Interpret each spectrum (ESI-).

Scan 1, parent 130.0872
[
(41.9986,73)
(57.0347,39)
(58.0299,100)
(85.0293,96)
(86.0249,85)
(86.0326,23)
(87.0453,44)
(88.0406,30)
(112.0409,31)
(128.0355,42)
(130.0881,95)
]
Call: Composition C6H12NO2-; not identified further. It comes off at 4.1 min. Energy setting: 30.
Peak formulas, by exact mass: 41.9986 CNO- (C5H12O lost); 57.0347 C3H5O- (C3H7NO lost); 58.0299 C2H4NO- (C4H8O lost); 85.0293 C4H5O2- (C2H7N lost); 86.0249 C3H4NO2- (C3H8 lost); 87.0453 C4H7O2- (C2H5N lost); 88.0406 C3H6NO2- (C3H6 lost); 130.0881 C6H12NO2- precursor

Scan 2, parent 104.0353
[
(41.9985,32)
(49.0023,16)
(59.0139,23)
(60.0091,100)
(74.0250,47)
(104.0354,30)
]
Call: Ion C3H6NO3-, likely [M-H]- of C3H7NO3; structure open. It comes off at 4.1 min. Energy setting: 30.
Peak formulas, by exact mass: 41.9985 CNO- (C2H6O2 lost); 59.0139 C2H3O2- (CH3NO lost); 60.0091 CH2NO2- (C2H4O lost); 74.0250 C2H4NO2- (CH2O lost); 104.0354 C3H6NO3- precursor

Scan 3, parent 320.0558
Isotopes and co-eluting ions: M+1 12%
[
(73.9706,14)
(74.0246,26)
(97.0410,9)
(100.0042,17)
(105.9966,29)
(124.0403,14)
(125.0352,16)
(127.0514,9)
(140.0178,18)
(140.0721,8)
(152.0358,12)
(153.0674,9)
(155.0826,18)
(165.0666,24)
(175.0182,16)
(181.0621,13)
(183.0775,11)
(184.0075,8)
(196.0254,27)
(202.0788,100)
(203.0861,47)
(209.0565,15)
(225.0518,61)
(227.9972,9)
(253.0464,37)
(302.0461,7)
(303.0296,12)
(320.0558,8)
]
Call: Composition C10H14N3O7S-; not identified further. Likely class: Carboxylic acids and derivatives. It comes off at 4.1 min. Energy setting: 30.
Peak formulas, by exact mass: 73.9706 CNOS-; 74.0246 C2H4NO2-; 97.0410 C4H5N2O-; 100.0042 C3H2NO3-; 105.9966 C2H4NO2S-; 124.0403 C6H6NO2-; 125.0352 C5H5N2O2-; 127.0514 C5H7N2O2-; 140.0178 C6H6NOS-; 140.0721 C7H10NO2-; 152.0358 C7H6NO3-; 153.0674 C7H9N2O2-; 155.0826 C7H11N2O2-; 165.0666 C8H9N2O2-; 175.0182 C5H7N2O3S-; 181.0621 C8H9N2O3-; 183.0775 C8H11N2O3-; 184.0075 C7H6NO3S-; 196.0254 C8H6NO5-; 209.0565 C9H9N2O4-; 225.0518 C9H9N2O5- (CH5NO2S lost); 227.9972 C8H6NO5S- (C2H8N2O2 lost); 253.0464 C10H9N2O6- (H5NOS lost); 302.0461 C10H12N3O6S- (H2O lost); 303.0296 C10H11N2O7S- (NH3 lost); 320.0558 C10H14N3O7S- precursor

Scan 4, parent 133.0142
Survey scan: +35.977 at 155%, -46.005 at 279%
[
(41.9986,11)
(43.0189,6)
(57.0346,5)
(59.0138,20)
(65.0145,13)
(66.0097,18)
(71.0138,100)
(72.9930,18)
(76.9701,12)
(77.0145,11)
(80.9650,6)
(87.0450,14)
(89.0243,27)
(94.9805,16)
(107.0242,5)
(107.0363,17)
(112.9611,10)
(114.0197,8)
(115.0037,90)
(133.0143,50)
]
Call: Composition C4H5O5-; not identified further. Likely class: Hydroxy acids and derivatives. It comes off at 4.1 min. Energy setting: 30.
Peak formulas, by exact mass: 43.0189 C2H3O- (C2H2O4 lost); 59.0138 C2H3O2- (C2H2O3 lost); 71.0138 C3H3O2- (CH2O3 lost); 72.9930 C2HO3- (C2H4O2 lost); 89.0243 C3H5O3- (CO2 lost); 115.0037 C4H3O4- (H2O lost); 133.0143 C4H5O5- precursor

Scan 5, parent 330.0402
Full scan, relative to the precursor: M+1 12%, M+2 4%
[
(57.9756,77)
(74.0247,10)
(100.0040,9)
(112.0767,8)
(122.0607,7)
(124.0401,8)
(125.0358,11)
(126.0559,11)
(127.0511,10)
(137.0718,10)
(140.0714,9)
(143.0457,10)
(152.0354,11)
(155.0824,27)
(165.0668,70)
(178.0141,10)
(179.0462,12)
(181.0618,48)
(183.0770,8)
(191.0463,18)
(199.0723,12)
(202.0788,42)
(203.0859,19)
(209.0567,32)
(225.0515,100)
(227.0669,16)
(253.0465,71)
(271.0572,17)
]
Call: Ion C11H12N3O7S-, likely [M-H]- of C11H13N3O7S; structure open. It comes off at 4.1 min. Energy setting: 30.
Peak formulas, by exact mass: 57.9756 CNS-; 74.0247 C2H4NO2-; 100.0040 C3H2NO3-; 122.0607 C7H8NO-; 124.0401 C6H6NO2-; 125.0358 C5H5N2O2-; 126.0559 C6H8NO2-; 127.0511 C5H7N2O2-; 137.0718 C7H9N2O-; 140.0714 C7H10NO2-; 143.0457 C5H7N2O3-; 152.0354 C7H6NO3-; 165.0668 C8H9N2O2-; 179.0462 C8H7N2O3-; 181.0618 C8H9N2O3-; 183.0770 C8H11N2O3-; 191.0463 C9H7N2O3-; 199.0723 C8H11N2O4-; 209.0567 C9H9N2O4-; 225.0515 C9H9N2O5-; 227.0669 C9H11N2O5-; 253.0465 C10H9N2O6- (CH3NOS lost); 271.0572 C10H11N2O7- (CHNS lost)

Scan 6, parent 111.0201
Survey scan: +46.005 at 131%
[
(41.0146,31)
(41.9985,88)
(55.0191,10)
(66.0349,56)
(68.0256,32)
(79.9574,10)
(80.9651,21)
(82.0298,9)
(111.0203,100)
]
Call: Composition C4H3N2O2-; not identified further. Another ion of the same compound would help confirm this. It comes off at 4.2 min. Energy setting: 30.
Peak formulas, by exact mass: 41.9985 CNO- (C3H3NO lost); 55.0191 C3H3O- (CN2O lost); 111.0203 C4H3N2O2- precursor

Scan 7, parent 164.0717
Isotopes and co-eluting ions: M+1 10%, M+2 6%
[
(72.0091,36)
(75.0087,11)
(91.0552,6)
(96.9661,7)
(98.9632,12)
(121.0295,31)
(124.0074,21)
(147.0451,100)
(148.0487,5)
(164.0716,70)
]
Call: Phenylalanine, NC(Cc1ccccc1)C(=O)O; C9H11NO2, [M-H]-. No standard was run. Likely class: Carboxylic acids and derivatives. It comes off at 4.2 min. Energy setting: 30.
Peak formulas, by exact mass: 72.0091 C2H2NO2- (C7H8 lost); 91.0552 C7H7- (*Cc1ccccc1); 121.0295 C7H5O2- (C2H5N lost); 147.0451 C9H7O2- (NH3 lost); 164.0716 C9H10NO2- precursor
Possible structures for C9H11NO2 [M-H]- (probability): Phenylalanine, NC(Cc1ccccc1)C(=O)O: 94%; other: 6%

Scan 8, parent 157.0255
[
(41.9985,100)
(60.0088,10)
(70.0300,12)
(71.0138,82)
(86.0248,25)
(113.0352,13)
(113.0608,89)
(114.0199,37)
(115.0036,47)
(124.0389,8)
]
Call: Composition C5H5N2O4-; not identified further. It comes off at 4.2 min. Energy setting: 30.
Peak formulas, by exact mass: 41.9985 CNO-; 60.0088 CH2NO2- (C4H3NO2 lost); 70.0300 C3H4NO- (C2HNO3 lost); 71.0138 C3H3O2- (C2H2N2O2 lost); 86.0248 C3H4NO2- (C2HNO2 lost); 113.0352 C4H5N2O2- (CO2 lost); 114.0199 C4H4NO3- (HNCO lost); 115.0036 C4H3O4- (CH2N2 lost)

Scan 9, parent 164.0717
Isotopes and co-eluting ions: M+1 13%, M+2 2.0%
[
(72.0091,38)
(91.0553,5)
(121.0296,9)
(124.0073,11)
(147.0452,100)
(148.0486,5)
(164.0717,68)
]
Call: Neutral formula C9H11NO2 ([M-H]-); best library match Phenylalanine, SMILES c1cccc(CC(N)C(=O)O)c1. Belongs to Organic acids and derivatives > Carboxylic acids and derivatives. It comes off at 4.1 min. Energy setting: 30.
Peak formulas, by exact mass: 72.0091 C2H2NO2- (C7H8 lost); 91.0553 C7H7- (*Cc1ccccc1); 121.0296 C7H5O2- (C2H5N lost); 147.0452 C9H7O2- (NH3 lost); 164.0717 C9H10NO2- precursor

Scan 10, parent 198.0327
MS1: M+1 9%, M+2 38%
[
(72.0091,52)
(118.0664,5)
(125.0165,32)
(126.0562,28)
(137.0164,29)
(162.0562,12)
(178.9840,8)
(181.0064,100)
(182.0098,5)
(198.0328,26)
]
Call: Ion C9H9ClNO2-, likely [M-H]- of C9H10ClNO2; structure open. Likely class: Carboxylic acids and derivatives. It comes off at 4.1 min. Energy setting: 30.
Peak formulas, by exact mass: 72.0091 C2H2NO2-; 118.0664 C8H8N- (CHClO2 lost); 125.0165 C7H6Cl- (C2H3NO2 lost); 126.0562 C6H8NO2- (C3HCl lost); 137.0164 C8H6Cl- (CH3NO2 lost); 162.0562 C9H8NO2- (HCl lost); 181.0064 C9H6ClO2- (NH3 lost); 198.0328 C9H9ClNO2- precursor
Possible structures for C9H10ClNO2 [M-H]- (probability): 2-Chloro-phenylalanine, NC(Cc1ccccc1Cl)C(=O)O: 59%; 3-chloro-phenylalanine, NC(Cc1cccc(Cl)c1)C(=O)O: 4%; other: 37%

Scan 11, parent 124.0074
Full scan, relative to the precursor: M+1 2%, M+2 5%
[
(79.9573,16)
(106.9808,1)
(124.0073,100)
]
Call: Taurine, NCCS(=O)(=O)O; C2H7NO3S, [M-H]-. No standard was run. Likely class: Organic sulfonic acids and derivatives. It comes off at 4.2 min. Energy setting: 30.
Peak formulas, by exact mass: 106.9808 C2H3O3S- (NH3 lost); 124.0073 C2H6NO3S- precursor
Possible structures for C2H7NO3S [M-H]- (probability): Taurine, NCCS(=O)(=O)O: 97%; other: 3%

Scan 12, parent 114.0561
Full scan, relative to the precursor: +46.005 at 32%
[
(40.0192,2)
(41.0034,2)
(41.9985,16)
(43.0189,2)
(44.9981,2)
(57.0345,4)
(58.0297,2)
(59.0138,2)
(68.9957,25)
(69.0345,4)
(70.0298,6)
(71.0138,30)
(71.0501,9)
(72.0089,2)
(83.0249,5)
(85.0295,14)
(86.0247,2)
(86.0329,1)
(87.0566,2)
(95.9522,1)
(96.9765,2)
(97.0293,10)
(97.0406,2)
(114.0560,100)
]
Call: Composition C5H8NO2-; not identified further. It comes off at 4.1 min. Energy setting: 30.
Peak formulas, by exact mass: 40.0192 C2H2N- (C3H6O2 lost); 41.0034 C2HO- (C3H7NO lost); 41.9985 CNO- (C4H8O lost); 43.0189 C2H3O- (C3H5NO lost); 44.9981 CHO2- (C4H7N lost); 57.0345 C3H5O- (C2H3NO lost); 58.0297 C2H4NO- (C3H4O lost); 59.0138 C2H3O2- (C3H5N lost); 69.0345 C4H5O- (CH3NO lost); 70.0298 C3H4NO- (C2H4O lost); 71.0138 C3H3O2- (C2H5N lost); 71.0501 C4H7O- (HNCO lost); 72.0089 C2H2NO2- (C3H6 lost); 85.0295 C4H5O2- (CH3N lost); 86.0247 C3H4NO2- (C2H4 lost); 97.0293 C5H5O2- (NH3 lost); 114.0560 C5H8NO2- precursor

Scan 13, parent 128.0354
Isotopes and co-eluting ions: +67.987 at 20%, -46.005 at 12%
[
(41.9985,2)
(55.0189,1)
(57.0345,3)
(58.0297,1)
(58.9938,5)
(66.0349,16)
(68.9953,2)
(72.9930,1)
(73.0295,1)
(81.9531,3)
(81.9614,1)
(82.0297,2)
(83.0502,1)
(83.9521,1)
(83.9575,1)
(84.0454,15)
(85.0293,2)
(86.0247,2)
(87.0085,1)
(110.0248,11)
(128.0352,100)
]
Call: Composition C5H6NO3-; not identified further. It comes off at 4.1 min. Energy setting: 30.
Peak formulas, by exact mass: 41.9985 CNO- (C4H6O2 lost); 55.0189 C3H3O- (C2H3NO2 lost); 57.0345 C3H5O- (C2HNO2 lost); 58.0297 C2H4NO- (C3H2O2 lost); 66.0349 C4H4N- (CH2O3 lost); 72.9930 C2HO3- (C3H5N lost); 73.0295 C3H5O2- (C2HNO lost); 82.0297 C4H4NO- (CH2O2 lost); 84.0454 C4H6NO- (CO2 lost); 85.0293 C4H5O2- (HNCO lost); 86.0247 C3H4NO2- (C2H2O lost); 87.0085 C3H3O3- (C2H3N lost); 110.0248 C5H4NO2- (H2O lost); 128.0352 C5H6NO3- precursor

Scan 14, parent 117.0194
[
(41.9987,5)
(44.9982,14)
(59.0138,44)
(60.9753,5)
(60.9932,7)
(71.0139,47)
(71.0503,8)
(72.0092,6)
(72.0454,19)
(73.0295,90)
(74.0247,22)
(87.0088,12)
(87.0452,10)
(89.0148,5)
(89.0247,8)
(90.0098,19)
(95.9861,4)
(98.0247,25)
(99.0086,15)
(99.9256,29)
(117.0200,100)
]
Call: Composition C4H5O4-; not identified further. It comes off at 4.1 min. Energy setting: 30.
Peak formulas, by exact mass: 44.9982 CHO2- (C3H4O2 lost); 59.0138 C2H3O2- (C2H2O2 lost); 60.9932 CHO3- (C3H4O lost); 71.0139 C3H3O2- (CH2O2 lost); 73.0295 C3H5O2- (CO2 lost); 87.0088 C3H3O3- (CH2O lost); 89.0247 C3H5O3- (CO lost); 99.0086 C4H3O3- (H2O lost); 117.0200 C4H5O4- precursor

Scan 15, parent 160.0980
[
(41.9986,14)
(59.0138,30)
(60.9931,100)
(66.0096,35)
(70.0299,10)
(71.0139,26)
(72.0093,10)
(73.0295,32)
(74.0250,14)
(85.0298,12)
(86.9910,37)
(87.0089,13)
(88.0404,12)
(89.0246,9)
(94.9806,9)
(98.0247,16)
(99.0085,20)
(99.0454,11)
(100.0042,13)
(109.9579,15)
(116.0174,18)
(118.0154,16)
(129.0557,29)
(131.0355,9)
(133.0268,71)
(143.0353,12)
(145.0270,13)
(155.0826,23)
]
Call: Composition C7H14NO3-; not identified further. It comes off at 4.1 min. Energy setting: 30.
Peak formulas, by exact mass: 41.9986 CNO-; 59.0138 C2H3O2-; 60.9931 CHO3- (C6H13N lost); 70.0299 C3H4NO- (C4H10O2 lost); 71.0139 C3H3O2- (C4H11NO lost); 72.0093 C2H2NO2- (C5H12O lost); 73.0295 C3H5O2- (C4H9NO lost); 74.0250 C2H4NO2- (C5H10O lost); 85.0298 C4H5O2- (C3H9NO lost); 87.0089 C3H3O3- (C4H11N lost); 88.0404 C3H6NO2- (C4H8O lost); 89.0246 C3H5O3- (C4H9N lost); 98.0247 C4H4NO2- (C3H10O lost); 99.0454 C5H7O2- (C2H7NO lost); 129.0557 C6H9O3- (CH5N lost)

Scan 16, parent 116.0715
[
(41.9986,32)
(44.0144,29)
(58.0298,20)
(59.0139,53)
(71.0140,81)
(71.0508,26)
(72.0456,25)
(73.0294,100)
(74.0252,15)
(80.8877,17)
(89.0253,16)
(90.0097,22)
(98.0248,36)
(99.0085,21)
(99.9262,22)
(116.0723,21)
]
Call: Ion C5H10NO2-, likely [M-H]- of C5H11NO2; structure open. It comes off at 4.2 min. Energy setting: 30.
Peak formulas, by exact mass: 41.9986 CNO- (C4H10O lost); 44.0144 CH2NO- (C4H8O lost); 58.0298 C2H4NO- (C3H6O lost); 59.0139 C2H3O2- (C3H7N lost); 71.0140 C3H3O2- (C2H7N lost); 71.0508 C4H7O- (CH3NO lost); 72.0456 C3H6NO- (C2H4O lost); 73.0294 C3H5O2- (C2H5N lost); 74.0252 C2H4NO2- (C3H6 lost); 116.0723 C5H10NO2- precursor

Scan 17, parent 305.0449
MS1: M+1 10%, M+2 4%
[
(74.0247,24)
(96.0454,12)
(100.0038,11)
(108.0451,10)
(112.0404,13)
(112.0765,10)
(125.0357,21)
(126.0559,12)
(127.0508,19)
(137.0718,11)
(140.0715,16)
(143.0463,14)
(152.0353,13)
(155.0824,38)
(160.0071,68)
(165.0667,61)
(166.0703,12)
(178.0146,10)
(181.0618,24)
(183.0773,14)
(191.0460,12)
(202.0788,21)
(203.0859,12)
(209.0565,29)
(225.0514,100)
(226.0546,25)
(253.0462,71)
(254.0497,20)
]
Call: Best ion formula, uncertain: C10H13N2O7S-. It comes off at 4.1 min. Energy setting: 30.
Peak formulas, by exact mass: 74.0247 C2H4NO2-; 96.0454 C5H6NO-; 100.0038 C3H2NO3-; 108.0451 C6H6NO-; 112.0404 C5H6NO2-; 112.0765 C6H10NO-; 125.0357 C5H5N2O2-; 126.0559 C6H8NO2-; 127.0508 C5H7N2O2-; 137.0718 C7H9N2O-; 140.0715 C7H10NO2-; 143.0463 C5H7N2O3-; 152.0353 C7H6NO3-; 155.0824 C7H11N2O2-; 160.0071 C5H6NO3S-; 165.0667 C8H9N2O2-; 181.0618 C8H9N2O3-; 183.0773 C8H11N2O3-; 191.0460 C9H7N2O3-; 209.0565 C9H9N2O4- (CH4O3S lost); 225.0514 C9H9N2O5- (CH4O2S lost); 253.0462 C10H9N2O6- (H4OS lost)

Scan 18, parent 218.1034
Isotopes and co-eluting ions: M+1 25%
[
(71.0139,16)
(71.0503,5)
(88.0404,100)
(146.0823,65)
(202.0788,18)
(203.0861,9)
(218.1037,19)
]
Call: Putatively pantothenic acid (C9H17NO5, [M-H]-): CC(C)(CO)C(O)C(=O)NCCC(=O)O. Compound class: Organic oxygen compounds > Organooxygen compounds. It comes off at 4.1 min. Energy setting: 30.
Peak formulas, by exact mass: 71.0139 C3H3O2-; 71.0503 C4H7O- (*C(C)(C)CO); 88.0404 C3H6NO2-; 146.0823 C6H12NO3- (*NC(=O)C(O)C(C)(C)CO); 218.1037 C9H16NO5- precursor

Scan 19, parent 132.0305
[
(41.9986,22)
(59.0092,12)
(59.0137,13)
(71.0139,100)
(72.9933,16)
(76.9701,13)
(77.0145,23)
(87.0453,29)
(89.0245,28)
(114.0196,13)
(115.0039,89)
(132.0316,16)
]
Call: Composition C4H6NO4-; not identified further. It comes off at 4.2 min. Energy setting: 30.
Peak formulas, by exact mass: 41.9986 CNO- (C3H6O3 lost); 59.0137 C2H3O2- (C2H3NO2 lost); 71.0139 C3H3O2- (CH3NO2 lost); 72.9933 C2HO3- (C2H5NO lost); 89.0245 C3H5O3- (HNCO lost); 114.0196 C4H4NO3- (H2O lost); 115.0039 C4H3O4- (NH3 lost); 132.0316 C4H6NO4- precursor

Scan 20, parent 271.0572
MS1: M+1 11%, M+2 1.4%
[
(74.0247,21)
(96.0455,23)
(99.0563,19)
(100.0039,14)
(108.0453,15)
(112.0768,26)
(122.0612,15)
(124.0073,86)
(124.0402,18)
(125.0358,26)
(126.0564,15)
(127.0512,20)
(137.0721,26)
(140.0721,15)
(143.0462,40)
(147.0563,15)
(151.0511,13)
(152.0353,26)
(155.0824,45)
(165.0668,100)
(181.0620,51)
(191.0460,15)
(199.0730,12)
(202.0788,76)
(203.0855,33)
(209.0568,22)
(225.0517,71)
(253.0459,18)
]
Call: Composition C10H11N2O7-; not identified further. Likely class: Carboxylic acids and derivatives. It comes off at 4.1 min. Energy setting: 30.
Peak formulas, by exact mass: 74.0247 C2H4NO2-; 96.0455 C5H6NO-; 99.0563 C4H7N2O-; 100.0039 C3H2NO3-; 108.0453 C6H6NO-; 122.0612 C7H8NO-; 124.0402 C6H6NO2-; 125.0358 C5H5N2O2-; 126.0564 C6H8NO2-; 127.0512 C5H7N2O2-; 137.0721 C7H9N2O-; 140.0721 C7H10NO2-; 143.0462 C5H7N2O3-; 147.0563 C8H7N2O-; 151.0511 C7H7N2O2-; 152.0353 C7H6NO3-; 155.0824 C7H11N2O2-; 165.0668 C8H9N2O2-; 181.0620 C8H9N2O3- (C2H2O4 lost); 191.0460 C9H7N2O3- (CH4O4 lost); 199.0730 C8H11N2O4- (C2O3 lost); 209.0568 C9H9N2O4- (CH2O3 lost); 225.0517 C9H9N2O5- (CH2O2 lost); 253.0459 C10H9N2O6- (H2O lost)

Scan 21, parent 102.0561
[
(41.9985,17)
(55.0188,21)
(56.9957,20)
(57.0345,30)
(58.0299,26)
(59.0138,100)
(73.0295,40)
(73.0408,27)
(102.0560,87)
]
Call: Ion C4H8NO2-, likely [M-H]- of C4H9NO2; structure open. It comes off at 4.1 min. Energy setting: 30.
Peak formulas, by exact mass: 41.9985 CNO- (C3H8O lost); 55.0188 C3H3O- (CH5NO lost); 57.0345 C3H5O- (CH3NO lost); 58.0299 C2H4NO- (C2H4O lost); 59.0138 C2H3O2- (C2H5N lost); 73.0295 C3H5O2- (CH3N lost); 102.0560 C4H8NO2- precursor
Possible structures for C4H9NO2 [M-H]- (probability): gamma-Aminobutyric acid, NCCCC(=O)O: 44%; other: 56%

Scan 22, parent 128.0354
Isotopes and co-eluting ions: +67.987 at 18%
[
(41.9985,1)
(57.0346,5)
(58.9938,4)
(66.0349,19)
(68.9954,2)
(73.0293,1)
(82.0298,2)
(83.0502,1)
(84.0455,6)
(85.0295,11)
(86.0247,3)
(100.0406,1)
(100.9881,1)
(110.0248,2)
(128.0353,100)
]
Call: Composition C5H6NO3-; not identified further. It comes off at 4.1 min. Energy setting: 30.
Peak formulas, by exact mass: 41.9985 CNO- (C4H6O2 lost); 57.0346 C3H5O- (C2HNO2 lost); 66.0349 C4H4N- (CH2O3 lost); 73.0293 C3H5O2- (C2HNO lost); 82.0298 C4H4NO- (CH2O2 lost); 84.0455 C4H6NO- (CO2 lost); 85.0295 C4H5O2- (HNCO lost); 86.0247 C3H4NO2- (C2H2O lost); 100.0406 C4H6NO2- (CO lost); 110.0248 C5H4NO2- (H2O lost); 128.0353 C5H6NO3- precursor

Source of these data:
Mass spectrometer: Thermo Orbitrap Exploris 120
Run type: pooled QC
Sample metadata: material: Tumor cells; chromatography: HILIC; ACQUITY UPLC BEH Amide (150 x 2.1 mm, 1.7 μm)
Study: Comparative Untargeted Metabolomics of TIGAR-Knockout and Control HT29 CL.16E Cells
